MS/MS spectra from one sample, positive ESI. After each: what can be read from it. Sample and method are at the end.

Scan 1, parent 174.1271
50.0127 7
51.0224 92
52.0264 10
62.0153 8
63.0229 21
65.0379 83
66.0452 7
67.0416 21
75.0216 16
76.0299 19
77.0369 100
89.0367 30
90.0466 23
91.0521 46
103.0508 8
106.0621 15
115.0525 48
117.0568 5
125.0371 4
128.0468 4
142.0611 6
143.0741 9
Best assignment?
Ion formula C12H16N+; adduct and structure open. tR 2.5 min.

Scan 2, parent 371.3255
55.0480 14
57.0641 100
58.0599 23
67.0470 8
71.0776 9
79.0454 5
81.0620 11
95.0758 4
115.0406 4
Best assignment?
Unassigned. tR 2.4 min.

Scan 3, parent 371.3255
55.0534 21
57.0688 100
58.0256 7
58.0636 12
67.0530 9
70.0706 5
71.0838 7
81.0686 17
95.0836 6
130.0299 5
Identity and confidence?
Ion formula C21H43N2O3+; adduct and structure open. tR 2.3 min.

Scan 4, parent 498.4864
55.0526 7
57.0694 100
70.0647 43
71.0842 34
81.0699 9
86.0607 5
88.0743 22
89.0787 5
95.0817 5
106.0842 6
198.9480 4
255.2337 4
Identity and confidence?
Ion formula C31H64NO3+; adduct and structure open. tR 2.7 min.

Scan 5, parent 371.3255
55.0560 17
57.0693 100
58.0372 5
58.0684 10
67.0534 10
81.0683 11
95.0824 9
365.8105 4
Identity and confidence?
Ion formula C21H43N2O3+; adduct and structure open. tR 2.4 min.

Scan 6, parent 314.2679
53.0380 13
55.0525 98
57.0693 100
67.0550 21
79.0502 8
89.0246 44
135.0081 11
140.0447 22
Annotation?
Ion formula C18H36NO3+; adduct and structure open. tR 2.7 min.

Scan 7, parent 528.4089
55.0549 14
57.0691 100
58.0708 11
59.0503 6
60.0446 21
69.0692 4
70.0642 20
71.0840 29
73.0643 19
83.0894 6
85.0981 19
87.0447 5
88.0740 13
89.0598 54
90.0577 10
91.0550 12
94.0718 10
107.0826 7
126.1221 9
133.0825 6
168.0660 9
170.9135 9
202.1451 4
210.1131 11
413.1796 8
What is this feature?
Ion formula C26H58NO9+; adduct and structure open. Likely class: Organooxygen compounds. tR 2.4 min.

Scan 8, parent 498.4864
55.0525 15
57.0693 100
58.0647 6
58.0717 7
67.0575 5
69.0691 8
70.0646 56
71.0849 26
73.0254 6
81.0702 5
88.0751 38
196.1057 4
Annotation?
Ion formula C31H64NO3+; adduct and structure open. tR 2.7 min.

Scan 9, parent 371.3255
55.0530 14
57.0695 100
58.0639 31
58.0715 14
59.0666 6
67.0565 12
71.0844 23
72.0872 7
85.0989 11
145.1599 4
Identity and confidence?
Ion formula C21H43N2O3+; adduct and structure open. tR 2.4 min.

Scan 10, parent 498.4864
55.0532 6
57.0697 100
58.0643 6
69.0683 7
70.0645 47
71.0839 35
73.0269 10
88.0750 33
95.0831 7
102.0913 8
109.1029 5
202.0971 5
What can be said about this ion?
Ion formula C31H64NO3+; adduct and structure open. tR 2.6 min.

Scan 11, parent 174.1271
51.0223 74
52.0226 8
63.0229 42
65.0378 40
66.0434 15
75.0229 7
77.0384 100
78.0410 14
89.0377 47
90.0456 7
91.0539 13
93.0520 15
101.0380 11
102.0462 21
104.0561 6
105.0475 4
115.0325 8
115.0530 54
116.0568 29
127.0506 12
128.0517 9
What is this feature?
Ion formula C12H16N+; adduct and structure open. tR 2.5 min.

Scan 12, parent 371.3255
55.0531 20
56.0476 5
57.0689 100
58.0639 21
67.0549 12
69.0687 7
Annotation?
Ion formula C21H43N2O3+; adduct and structure open. tR 2.3 min.

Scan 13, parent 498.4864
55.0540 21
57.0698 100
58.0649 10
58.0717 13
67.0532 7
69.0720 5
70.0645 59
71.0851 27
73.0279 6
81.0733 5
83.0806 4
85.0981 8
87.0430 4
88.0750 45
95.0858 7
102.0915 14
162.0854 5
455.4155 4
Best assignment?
Ion formula C31H64NO3+; adduct and structure open. tR 2.6 min.

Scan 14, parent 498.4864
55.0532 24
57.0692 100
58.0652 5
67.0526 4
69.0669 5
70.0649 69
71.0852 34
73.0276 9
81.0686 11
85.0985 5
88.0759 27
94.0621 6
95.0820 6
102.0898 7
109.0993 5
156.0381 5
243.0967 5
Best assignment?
Ion formula C31H64NO3+; adduct and structure open. tR 2.5 min.

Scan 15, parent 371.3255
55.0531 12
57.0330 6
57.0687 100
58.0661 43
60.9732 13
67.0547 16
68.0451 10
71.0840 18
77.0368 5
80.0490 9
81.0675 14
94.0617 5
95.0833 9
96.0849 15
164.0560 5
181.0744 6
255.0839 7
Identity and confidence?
Ion formula C21H43N2O3+; adduct and structure open. tR 2.4 min.

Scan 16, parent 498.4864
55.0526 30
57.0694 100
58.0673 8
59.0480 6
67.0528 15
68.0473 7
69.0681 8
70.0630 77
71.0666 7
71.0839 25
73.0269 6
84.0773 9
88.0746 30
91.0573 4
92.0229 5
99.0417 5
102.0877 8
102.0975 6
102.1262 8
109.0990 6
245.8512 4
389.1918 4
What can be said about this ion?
Ion formula C31H64NO3+; adduct and structure open. tR 2.5 min.

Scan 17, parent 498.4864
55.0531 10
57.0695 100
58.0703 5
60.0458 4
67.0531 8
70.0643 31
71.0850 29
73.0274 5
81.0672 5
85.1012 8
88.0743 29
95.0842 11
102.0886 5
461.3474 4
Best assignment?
Ion formula C31H64NO3+; adduct and structure open. tR 2.5 min.

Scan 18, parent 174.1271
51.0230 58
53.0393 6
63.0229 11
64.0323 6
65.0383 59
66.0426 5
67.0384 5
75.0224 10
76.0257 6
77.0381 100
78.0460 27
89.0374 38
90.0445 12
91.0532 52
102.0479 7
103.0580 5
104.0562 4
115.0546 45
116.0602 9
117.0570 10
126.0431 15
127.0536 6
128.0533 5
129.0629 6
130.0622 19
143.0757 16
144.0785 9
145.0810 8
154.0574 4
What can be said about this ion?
Ion formula C12H16N+; adduct and structure open. tR 2.5 min.

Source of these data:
Organism: Antarctic bacteria
Instrument: Agilent QTOF
This injection: medium: M2; treatment: sodium nitroprusside (SNP)
Data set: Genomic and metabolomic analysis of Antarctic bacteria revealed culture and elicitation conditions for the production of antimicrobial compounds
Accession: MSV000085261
